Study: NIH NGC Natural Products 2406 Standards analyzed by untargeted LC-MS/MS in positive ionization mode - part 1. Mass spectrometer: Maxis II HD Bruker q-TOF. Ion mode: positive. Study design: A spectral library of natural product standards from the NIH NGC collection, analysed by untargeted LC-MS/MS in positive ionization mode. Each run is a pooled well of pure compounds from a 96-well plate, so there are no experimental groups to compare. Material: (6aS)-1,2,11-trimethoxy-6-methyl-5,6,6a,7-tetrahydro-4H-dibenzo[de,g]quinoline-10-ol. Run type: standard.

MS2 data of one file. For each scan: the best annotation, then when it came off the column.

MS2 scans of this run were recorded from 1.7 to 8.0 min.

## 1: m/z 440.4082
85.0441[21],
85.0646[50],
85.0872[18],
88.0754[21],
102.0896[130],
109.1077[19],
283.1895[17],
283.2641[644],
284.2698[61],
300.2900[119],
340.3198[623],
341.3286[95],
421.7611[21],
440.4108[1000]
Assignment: C27H54NO3+; most likely C27H53NO3 as [M+H]+. No structure assigned. Likely class: Fatty Acyls. (p = 0.94). RT 244 s.
Possible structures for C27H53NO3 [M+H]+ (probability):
  CCCCCCCCCCCCCCCC(=O)OCCN1C(C)(C)CC(O)CC1(C)C (in silico) 21%
  none of these 79%

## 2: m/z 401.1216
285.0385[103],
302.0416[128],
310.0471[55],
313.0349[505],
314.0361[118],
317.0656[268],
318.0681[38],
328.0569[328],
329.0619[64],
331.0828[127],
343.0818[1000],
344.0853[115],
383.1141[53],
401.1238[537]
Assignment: C21H21O8+; most likely C21H20O8 as [M+H]+. No structure assigned. Likely class: Benzopyrans. (p = 0.95). RT 177 s.
Possible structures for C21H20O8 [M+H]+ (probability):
  COc1c2c(c(O)c3c(=O)c4c(OC)c(O)ccc4oc13)C1CCCC(C)(O2)O1 27%
  COc1ccc(O)c2c(=O)c3c(O)c4c(c(OC)c3oc12)OC1(C)CCCC4O1 (in silico) 4%
  none of these 69%

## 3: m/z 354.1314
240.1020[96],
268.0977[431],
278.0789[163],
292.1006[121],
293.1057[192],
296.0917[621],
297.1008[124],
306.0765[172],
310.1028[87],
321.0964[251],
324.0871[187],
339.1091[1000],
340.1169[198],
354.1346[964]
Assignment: Ion formula C20H20NO5+; adduct and structure open. (p = 1.00). RT 181 s.

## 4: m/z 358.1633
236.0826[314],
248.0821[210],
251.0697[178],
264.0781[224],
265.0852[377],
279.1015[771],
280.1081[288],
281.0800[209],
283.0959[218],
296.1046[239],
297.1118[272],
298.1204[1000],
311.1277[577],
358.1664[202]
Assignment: Ion formula C20H24NO5+; adduct and structure open. Likely class: Aporphines. (p = 1.00). RT 131 s.

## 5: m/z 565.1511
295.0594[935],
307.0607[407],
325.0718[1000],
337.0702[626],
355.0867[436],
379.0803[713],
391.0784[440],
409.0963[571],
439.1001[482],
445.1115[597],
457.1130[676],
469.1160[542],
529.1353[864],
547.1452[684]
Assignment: [M+H]+ of C26H28O14: Isoschaftoside, O=c1cc(-c2ccc(O)cc2)oc2c(C3OC(CO)C(O)C(O)C3O)c(O)c(C3OCC(O)C(O)C3O)c(O)c12, or an isomer much like it. (p = 0.91). RT 122 s.
Possible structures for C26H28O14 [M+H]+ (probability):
  Isoschaftoside, O=c1cc(-c2ccc(O)cc2)oc2c(C3OC(CO)C(O)C(O)C3O)c(O)c(C3OCC(O)C(O)C3O)c(O)c12 17%
  Schaftoside, O=c1cc(-c2ccc(O)cc2)oc2c(C3OCC(O)C(O)C3O)c(O)c(C3OC(CO)C(O)C(O)C3O)c(O)c12 15%
  none of these 68%

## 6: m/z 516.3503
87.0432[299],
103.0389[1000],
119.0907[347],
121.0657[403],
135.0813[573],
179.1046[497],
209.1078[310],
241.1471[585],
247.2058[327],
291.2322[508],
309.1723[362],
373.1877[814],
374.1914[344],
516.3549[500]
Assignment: Ion formula C27H50NO8+; adduct and structure open. (p = 0.98). RT 247 s.

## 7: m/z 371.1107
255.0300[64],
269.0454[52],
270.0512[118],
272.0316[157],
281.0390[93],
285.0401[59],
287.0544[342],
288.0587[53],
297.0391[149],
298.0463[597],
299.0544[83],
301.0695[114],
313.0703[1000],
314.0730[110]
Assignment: C20H19O7+; most likely C20H18O7 as [M+H]+. No structure assigned. (p = 0.91). RT 256 s.
